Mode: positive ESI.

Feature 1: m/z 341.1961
strong (>30%): 69.071 [C5H9+] 81.071 [C6H9+] 83.086 [C6H11+] 85.066 [C5H9O+] 95.086 [C7H11+] 97.065 [C6H9O+] 107.086 [C8H11+] 109.065 [C7H9O+] 109.102 [C8H13+] 111.081 [C7H11O+] 121.102 [C9H13+] 123.081 [C8H11O+] 123.117 [C9H15+] 125.096 [C8H13O+] 133.102 [C10H13+] 137.097 [C9H13O+] 169.087 [C9H13O3+] 179.107 [C11H15O2+]
medium (5-30%): 93.070 [C7H9+] 97.102 [C7H13+] 111.045 [C6H7O2+] 113.060 [C6H9O2+] 119.086 [C9H11+] 125.060 [C7H9O2+] 135.081 [C9H11O+] 135.117 [C10H15+] 137.133 [C10H17+] 139.076 [C8H11O2+] 139.112 [C9H15O+] 147.117 [C11H15+] 149.133 [C11H17+] 153.092 [C9H13O2+] 159.116 305.179 305.247 323.186 [C18H27O5+ (H2O lost)]
Assignment: Ion formula C18H29O6+; adduct and structure open. (p = 0.98). Elutes at 13.6 min.

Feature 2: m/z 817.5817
strong (>30%): 355.263 [C24H35O2+]
medium (5-30%): 81.070 [C6H9+] 105.070 [C8H9+] 133.101 [C10H13+] 145.101 [C11H13+] 147.117 [C11H15+] 159.117 [C12H15+] 161.132 [C12H17+] 173.133 [C13H17+] 199.148 [C15H19+] 213.164 [C16H21+] 319.242 [C24H31+] 337.253 [C24H33O+] 373.274 [C24H37O3+]
weak (<5%): 95.086 101.060 107.086 109.101 119.086 121.101 131.086 135.117 [C10H15+] 149.133 [C11H17+] 165.127 175.148 [C13H19+] 181.122 185.133 187.148 193.123 [C12H17O2+] 195.138 207.138 [C13H19O2+] 227.179 241.195 247.169 255.211 343.263
Assignment: Ion formula C48H81O10+; adduct and structure open. Likely class: Steroids and steroid derivatives. (p = 1.00). Elutes at 13.6 min.
Ranked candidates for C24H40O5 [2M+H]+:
- Muricholic acid, CC(CCC(=O)O)C1CCC2C3C(O)C(O)C4CC(O)CCC4(C)C3CCC12C (0.30)
- other (0.70)

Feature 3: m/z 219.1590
strong (>30%): 57.071 [C4H9+] 127.112 [C8H15O+ (C3H8O3 lost)]
medium (5-30%): 67.055 [C5H7+] 109.102 [C8H13+] 145.123 [C8H17O2+ (C3H6O2 lost)] 201.149 [C11H21O3+ (H2O lost)]
weak (<5%): 57.034 [C3H5O+] 89.060 [C4H9O2+]
Assignment: C11H22O4, seen as [M+H]+: MG 8:0. Class: monoacylglycerol. Elutes at 13.6 min.

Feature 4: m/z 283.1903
strong (>30%): 89.060 151.076 [C9H11O2+] 169.086 [C9H13O3+]
medium (5-30%): 67.055 [C5H7+] 79.055 [C6H7+] 81.071 [C6H9+] 83.086 [C6H11+] 91.055 [C7H7+] 93.071 [C7H9+] 95.086 [C7H11+] 97.065 [C6H9O+] 99.081 [C6H11O+] 105.070 [C8H9+] 107.050 [C7H7O+] 107.086 [C8H11+] 109.065 [C7H9O+] 109.102 [C8H13+] 111.081 [C7H11O+] 113.060 [C6H9O2+] 117.070 [C9H9+] 119.086 [C9H11+] 121.102 [C9H13+] 123.081 [C8H11O+] 123.117 [C9H15+] 127.112 [C8H15O+] 131.086 [C10H11+] 133.086 137.097 [C9H13O+] 141.128 [C9H17O+] 157.086 [C8H13O3+] 169.122 201.164 [C15H21+ (CH6O4 lost)] 219.175 [C15H23O+ (CH2O2 + H2O lost)] 247.169 [C16H23O2+ (2 H2O lost)] 265.181 [C16H25O3+ (H2O lost)] 283.190 [C16H27O4+ precursor]
Assignment: Ion C16H27O4+, likely [M+H]+ of C16H26O4; structure open. (p = 0.80). Elutes at 13.6 min.

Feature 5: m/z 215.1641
strong (>30%): 95.086 [C7H11+] 109.102 [C8H13+] 151.148 [C11H19+ (CH2O2 + H2O lost)]
medium (5-30%): 69.071 [C5H9+] 73.066 [C4H9O+] 81.071 [C6H9+] 83.086 [C6H11+] 97.102 [C7H13+] 111.117 [C8H15+] 123.081
weak (<5%): 55.055 67.055 71.050 71.086 85.065 97.065 121.101 152.152 169.159 180.068
Assignment: Ion formula C12H23O3+; adduct and structure open. (p = 1.00). Elutes at 13.6 min.

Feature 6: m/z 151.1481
strong (>30%): 81.071 [C6H9+ (C5H10 lost)] 95.086 [C7H11+ (C4H8 lost)] 109.102 [C8H13+ (C3H6 lost)] 151.148 [C11H19+ precursor]
medium (5-30%): 67.055 [C5H7+ (C6H12 lost)] 69.071 [C5H9+ (C6H10 lost)] 89.061 91.055 93.070 [C7H9+ (C4H10 lost)] 95.050 105.071 107.086 [C8H11+ (C3H8 lost)] 109.065 123.081 123.117 [C9H15+ (C2H4 lost)] 133.101
weak (<5%): 55.055 57.071 [C4H9+ (C7H10 lost)] 71.086 79.055 83.086 133.065
Assignment: Ion formula C11H19+; adduct and structure open. (p = 1.00). Elutes at 13.6 min.

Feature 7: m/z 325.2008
strong (>30%): 67.055 [C5H7+] 69.071 [C5H9+] 81.071 [C6H9+] 91.055 [C7H7+] 93.070 [C7H9+] 95.086 [C7H11+] 97.065 [C6H9O+] 99.081 [C6H11O+] 105.070 [C8H9+] 107.086 [C8H11+] 109.065 [C7H9O+] 109.102 [C8H13+] 111.081 [C7H11O+] 119.086 [C9H11+] 121.102 [C9H13+] 123.081 [C8H11O+] 125.097 [C8H13O+] 131.086 [C10H11+] 133.102 [C10H13+] 135.117 [C10H15+] 137.097 [C9H13O+] 145.102 [C11H13+] 147.117 [C11H15+] 149.133 [C11H17+] 159.117 [C12H15+] 169.102 [C13H13+] 175.076 [C11H11O2+] 191.107 [C12H15O2+] 225.164 [C17H21+] 243.175 [C17H23O+ (CH6O4 lost)] 247.169 [C16H23O2+ (C2H6O3 lost)] 261.186 [C17H25O2+ (CH2O2 + H2O lost)] 271.170 [C18H23O2+ (3 H2O lost)] 289.180 [C18H25O3+ (2 H2O lost)]
medium (5-30%): 79.055 [C6H7+] 123.117 [C9H15+]
Assignment: Ion C18H29O5+, likely [M+H]+ of C18H28O5; structure open. (p = 0.74). Elutes at 13.6 min.
Ranked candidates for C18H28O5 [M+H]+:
- Hymeglusin, CC(=CC(=O)O)C=C(C)CC(C)CCCCC1OC(=O)C1CO (0.15)
- other (0.85)

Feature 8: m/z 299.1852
strong (>30%): 81.071 [C6H9+] 93.071 [C7H9+] 95.086 [C7H11+] 97.065 [C6H9O+] 99.081 [C6H11O+] 107.086 [C8H11+] 109.102 [C8H13+] 111.081 [C7H11O+] 113.060 [C6H9O2+] 119.086 [C9H11+] 121.102 [C9H13+] 123.081 [C8H11O+] 125.096 [C8H13O+] 127.076 [C7H11O2+] 135.117 [C10H15+] 163.112 [C11H15O+] 205.123 [C13H17O2+ (C3H10O3 lost)] 221.154 [C14H21O2+ (C2H6O3 lost)] 223.133 [C13H19O3+ (C3H8O2 lost)] 241.144 [C13H21O4+ (C3H6O lost)] 245.154 [C16H21O2+ (3 H2O lost)] 263.164 [C16H23O3+ (2 H2O lost)] 281.052 281.173
medium (5-30%): 67.055 [C5H7+] 69.071 [C5H9+] 71.086 [C5H11+] 123.117 [C9H15+] 133.101 [C10H13+] 147.117 [C11H15+] 149.133 [C11H17+] 203.143 [C14H19O+ (C2H8O4 lost)] 217.159 [C15H21O+ (CH6O4 lost)] 227.144 [C16H19O+ (H8O4 lost)] 235.169 [C15H23O2+ (CH2O2 + H2O lost)] 263.201
Assignment: Ion C16H27O5+, likely [M+H]+ of C16H26O5; structure open. (p = 0.76). Elutes at 13.7 min.
Ranked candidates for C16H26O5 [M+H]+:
- CC1CCC2(C)C(C)C(O)OC3OC4(C)CCC1C32OO4 (0.09)
- CC1CCC2C(C)C(O)OC3OC4(C)CCC1C32COO4 (0.03)
- CC1CCC2C(C)C(CO)OC3OC4(C)CCC1C32OO4 (0.03)
- other (0.85)

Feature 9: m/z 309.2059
strong (>30%): 255.175 [C18H23O+ (3 H2O lost)] 273.185 [C18H25O2+ (2 H2O lost)] 291.196 [C18H27O3+ (H2O lost)]
medium (5-30%): 67.055 [C5H7+] 81.071 [C6H9+] 93.070 [C7H9+] 95.086 [C7H11+] 97.065 [C6H9O+] 99.081 [C6H11O+] 107.086 [C8H11+] 109.102 [C8H13+] 119.086 [C9H11+] 121.102 [C9H13+] 123.081 [C8H11O+] 125.097 [C8H13O+] 131.086 [C10H11+] 133.101 [C10H13+] 135.117 [C10H15+] 137.096 [C9H13O+] 145.101 [C11H13+] 147.117 [C11H15+] 149.096 [C10H13O+] 159.117 [C12H15+] 161.097 [C11H13O+] 163.112 [C11H15O+] 171.117 173.133 [C13H17+] 175.112 [C12H15O+] 189.128 [C13H17O+] 219.138 [C14H19O2+ (C4H10O2 lost)] 227.180 [C17H23+ (CH6O4 lost)] 237.165 [C18H21+ (H8O4 lost)] 245.190 [C17H25O+ (CH2O2 + H2O lost)] 263.201 [C17H27O2+ (CH2O2 lost)] 264.171 309.205 [C18H29O4+ precursor]
Assignment: Ion formula C18H29O4+; adduct and structure open. (p = 1.00). Elutes at 13.7 min.

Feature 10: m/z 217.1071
strong (>30%): 111.044 [C6H7O2+] 152.152 155.071 [C8H11O3+ (C2H6O2 lost)] 173.081 [C8H13O4+ (C2H4O lost)] 217.107 [C10H17O5+ precursor]
medium (5-30%): 55.055 [C4H7+] 69.071 [C5H9+] 73.066 [C4H9O+] 81.071 [C6H9+] 83.050 [C5H7O+] 83.086 [C6H11+] 89.060 [C4H9O2+] 95.086 [C7H11+] 96.089 101.060 [C5H9O2+] 109.102 [C8H13+] 110.105 111.117 [C8H15+] 129.055 [C6H9O3+ (C4H8O2 lost)] 133.102 151.112 151.148 153.155 199.097 [C10H15O4+ (H2O lost)]
weak (<5%): 67.055 74.069 85.066 [C5H9O+] 97.065 107.086 [C8H11+] 112.121 119.086 121.101 139.112 [C9H15O+ (CH2O4 lost)] 157.102 163.148 199.113
Assignment: Ion formula C10H17O5+; adduct and structure open. (p = 0.99). Elutes at 13.7 min.
Ranked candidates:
- Lactone G (AA-DEG), O=C1CCCCC(=O)OCCOCCO1 as [M+H]+ (0.30)
- bis(2-hydroxyethyl) hexanedioate, O=C(CCCCC(=O)OCCO)OCCO as [M+H-H2O]+ (0.10)
- 6-[2-(2-hydroxyethoxy)ethoxy]-6-oxohexanoic acid, O=C(O)CCCCC(=O)OCCOCCO as [M+H-H2O]+ (0.09)
- other (0.51)

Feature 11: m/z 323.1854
strong (>30%): 81.071 [C6H9+] 95.086 [C7H11+] 107.086 [C8H11+] 109.102 [C8H13+] 111.081 [C7H11O+] 121.101 [C9H13+] 123.117 [C9H15+] 149.133 [C11H17+] 151.076 [C9H11O2+] 177.091 [C11H13O2+] 189.092 [C12H13O2+] 269.155 [C18H21O2+ (3 H2O lost)] 287.165 [C18H23O3+ (2 H2O lost)]
medium (5-30%): 69.071 [C5H9+] 83.086 [C6H11+] 85.066 [C5H9O+] 93.070 [C7H9+] 97.065 [C6H9O+] 97.102 [C7H13+] 109.065 [C7H9O+] 119.086 [C9H11+] 123.081 [C8H11O+] 133.102 [C10H13+] 135.117 [C10H15+] 137.096 [C9H13O+] 137.133 [C10H17+] 139.112 [C9H15O+] 147.117 [C11H15+] 165.092 [C10H13O2+] 167.071 [C9H11O3+] 191.107 [C12H15O2+] 193.123 [C12H17O2+] 259.170 [C17H23O2+ (CH2O2 + H2O lost)] 305.176 [C18H25O4+ (H2O lost)] 305.246 323.183 [C18H27O5+ precursor]
Assignment: Ion C18H27O5+, likely [M+H]+ of C18H26O5; structure open. (p = 0.83). Elutes at 13.7 min.

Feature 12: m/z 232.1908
strong (>30%): 151.148 [C11H19+ (CH7NO3 lost)]
medium (5-30%): 73.066 [C4H9O+] 81.071 [C6H9+] 95.086 [C7H11+] 109.102 [C8H13+] 111.117 [C8H15+] 169.159 [C11H21O+ (CH5NO2 lost)] 215.164 [C12H23O3+ (NH3 lost)]
weak (<5%): 69.071 [C5H9+] 71.050 83.086 97.102 152.152 197.155 204.139
Assignment: Ion formula C12H26NO3+; adduct and structure open. (p = 1.00). Elutes at 13.7 min.

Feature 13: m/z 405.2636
strong (>30%): 243.138 [C16H19O2+] 323.238 [C23H31O+ (CH6O4 lost)] 333.222 [C24H29O+ (H8O4 lost)] 351.232 [C24H31O2+ (3 H2O lost)] 369.243 [C24H33O3+ (2 H2O lost)]
medium (5-30%): 81.071 [C6H9+] 93.071 [C7H9+] 95.086 [C7H11+] 107.086 [C8H11+] 119.086 [C9H11+] 121.102 [C9H13+] 145.101 [C11H13+] 147.117 [C11H15+] 157.102 [C12H13+] 159.117 [C12H15+] 171.117 [C13H15+] 195.117 [C15H15+] 197.133 [C15H17+] 199.149 [C15H19+] 209.133 [C16H17+] 211.149 [C16H19+] 215.143 [C15H19O+] 223.148 225.128 227.143 [C16H19O+] 229.159 [C16H21O+] 241.123 257.154 [C17H21O2+] 269.154 281.190 293.191 [C21H25O+] 299.201 [C20H27O2+] 305.227 [C23H29+] 315.212 [C24H27+ (H10O5 lost)] 370.246 387.255 [C24H35O4+ (H2O lost)]
Assignment: Ion C24H37O5+, likely [M+H]+ of C24H36O5; structure open. Likely class: Steroids and steroid derivatives. (p = 0.93). Elutes at 13.7 min.
Ranked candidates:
- 7beta-hydroxy-3,12-dioxo-5beta-cholan-24-oate, CC(CCC(=O)O)C1CCC2C3C(O)CC4CC(=O)CCC4(C)C3CC(=O)C12C as [M+H]+ (0.15)
- 3alpha,12alpha-Dihydroxy-6-oxo-5beta-chol-7-en-24-oic Acid, CC(CCC(=O)O)C1CCC2C3=CC(=O)C4CC(O)CCC4(C)C3CC(O)C21C as [M+H]+ (0.11)
- CC(CCC(=O)O)C1CCC2C3C(O)CC4CC(O)CCC4(C)C3C(=O)C(O)C12C as [M+H-H2O]+ (0.04)
- CC12CCC(O)CC1CC(=O)C1(C)C2CC(=O)C2(C)C(CCCC(=O)O)CCC21 as [M+H]+ (0.03)
- other (0.67)

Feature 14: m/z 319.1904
strong (>30%): 97.102 [C7H13+] 165.091 [C10H13O2+] 177.091 [C11H13O2+] 203.107 [C13H15O2+] 301.181 [C19H25O3+ (H2O lost)]
medium (5-30%): 55.055 [C4H7+] 93.071 [C7H9+] 95.086 [C7H11+] 107.086 [C8H11+] 109.102 [C8H13+] 121.101 [C9H13+] 125.096 [C8H13O+] 149.096 [C10H13O+] 151.076 [C9H11O2+] 189.091 [C12H13O2+] 191.107 [C12H15O2+] 205.086 [C12H13O3+] 205.123 [C13H17O2+] 219.102 [C13H15O3+] 255.175 [C18H23O+ (CH2O2 + H2O lost)] 255.211 273.186 [C18H25O2+ (CH2O2 lost)] 283.170 [C19H23O2+ (2 H2O lost)] 301.217 319.191 [C19H27O4+ precursor]
weak (<5%): 69.071 [C5H9+] 81.071 [C6H9+] 83.086 97.066 [C6H9O+] 119.086 [C9H11+] 125.060 [C7H9O2+] 135.117 137.096 217.123 [C14H17O2+] 241.050 245.154 [C16H21O2+ (C3H6O2 lost)]
Assignment: Ion formula C19H27O4+; adduct and structure open. (p = 1.00). Elutes at 13.7 min.

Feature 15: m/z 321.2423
strong (>30%): 69.071 [C5H9+] 81.071 [C6H9+] 83.086 [C6H11+] 93.070 [C7H9+] 95.086 [C7H11+] 107.086 [C8H11+] 109.102 [C8H13+] 119.086 [C9H11+] 121.102 [C9H13+] 123.117 [C9H15+] 125.060 [C7H9O2+] 133.101 [C10H13+] 135.081 [C9H11O+] 135.117 [C10H15+] 137.096 [C9H13O+] 147.117 [C11H15+] 149.133 [C11H17+] 165.092 [C10H13O2+]
medium (5-30%): 67.055 [C5H7+] 95.050 [C6H7O+] 97.065 [C6H9O+] 97.102 [C7H13+] 105.071 [C8H9+] 109.065 [C7H9O+] 111.081 [C7H11O+] 123.081 [C8H11O+] 125.096 [C8H13O+] 145.101 [C11H13+] 149.096 [C10H13O+] 151.075 [C9H11O2+] 151.112 [C10H15O+] 153.091 [C9H13O2+] 159.117 [C12H15+] 161.133 [C12H17+] 163.113 [C11H15O+] 303.233 [C20H31O2+ (H2O lost)]
Assignment: Ion C20H33O3+, likely [M+H]+ of C20H32O3; structure open. (p = 0.76). Elutes at 13.7 min.

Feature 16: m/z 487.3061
strong (>30%): 81.071 [C6H9+] 95.086 [C7H11+] 107.086 [C8H11+] 109.102 [C8H13+] 119.086 [C9H11+] 121.102 [C9H13+] 133.101 [C10H13+] 135.117 [C10H15+] 145.101 [C11H13+] 147.117 [C11H15+] 149.133 [C11H17+] 159.117 [C12H15+] 161.133 [C12H17+] 163.149 [C12H19+] 171.117 [C13H15+] 173.133 [C13H17+] 175.149 [C13H19+] 185.133 [C14H17+] 187.149 [C14H19+] 191.143 [C13H19O+] 199.148 [C15H19+] 245.154 [C16H21O2+] 277.218 [C18H29O2+] 405.277 423.289 [C28H39O3+ (CH2O2 + H2O lost)] 441.301 [C28H41O4+ (CH2O2 lost)] 451.280 469.291
medium (5-30%): 123.081 [C8H11O+] 149.096 [C10H13O+] 157.101 [C12H13+] 177.128 [C12H17O+] 189.128 [C13H17O+] 219.139 [C14H19O2+] 233.154 [C15H21O2+] 433.269
Assignment: Ion formula C29H43O6+; adduct and structure open. (p = 1.00). Elutes at 13.7 min.

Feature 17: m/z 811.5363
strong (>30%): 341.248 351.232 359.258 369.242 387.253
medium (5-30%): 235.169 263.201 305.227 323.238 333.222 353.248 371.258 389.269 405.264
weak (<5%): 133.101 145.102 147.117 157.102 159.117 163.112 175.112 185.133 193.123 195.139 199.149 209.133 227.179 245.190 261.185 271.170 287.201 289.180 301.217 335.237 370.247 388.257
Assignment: Unassigned. Elutes at 13.8 min.

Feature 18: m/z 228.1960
strong (>30%): 81.071 [C6H9+] 83.086 [C6H11+] 95.086 [C7H11+] 97.102 [C7H13+] 109.102 [C8H13+] 175.149 [C13H19+ (2 H2O + NH3 lost)] 193.159 [C13H21O+ (H2O + NH3 lost)]
medium (5-30%): 55.055 [C4H7+] 57.071 [C4H9+] 67.055 [C5H7+] 69.071 [C5H9+] 71.050 [C4H7O+] 71.086 [C5H11+] 85.065 [C5H9O+] 93.071 [C7H9+] 97.065 [C6H9O+] 99.081 [C6H11O+] 105.071 [C8H9+] 107.086 [C8H11+] 109.065 [C7H9O+] 111.081 [C7H11O+] 119.086 [C9H11+] 121.101 [C9H13+] 123.081 [C8H11O+] 123.117 [C9H15+] 124.084 133.102 [C10H13+ (C3H13NO2 lost)] 135.117 [C10H15+ (C3H11NO2 lost)] 137.097 147.118 [C11H15+ (C2H11NO2 lost)] 149.133 [C11H17+ (C2H9NO2 lost)] 151.112 [C10H15O+ (C3H11NO lost)] 151.148 [C11H19+ (C2H7NO2 lost)] 210.156 211.170 [C13H23O2+ (NH3 lost)] 228.197 [C13H26NO2+ precursor]
Assignment: Ion formula C13H26NO2+; adduct and structure open. Likely class: Fatty Acyls. (p = 1.00). Elutes at 13.8 min.

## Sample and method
Sample origin: Mus musculus
Mass spectrometer: Q-Exactive
Preparation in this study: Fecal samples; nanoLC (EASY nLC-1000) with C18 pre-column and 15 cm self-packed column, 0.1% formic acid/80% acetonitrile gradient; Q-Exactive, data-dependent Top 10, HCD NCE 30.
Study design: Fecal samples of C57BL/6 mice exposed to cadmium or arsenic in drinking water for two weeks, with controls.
Strain: C57BL/6
Material: feces
Method: nanoLC Q-Exactive positive DDA
Time: 2 weeks exposure
Medium: drinking water
Project: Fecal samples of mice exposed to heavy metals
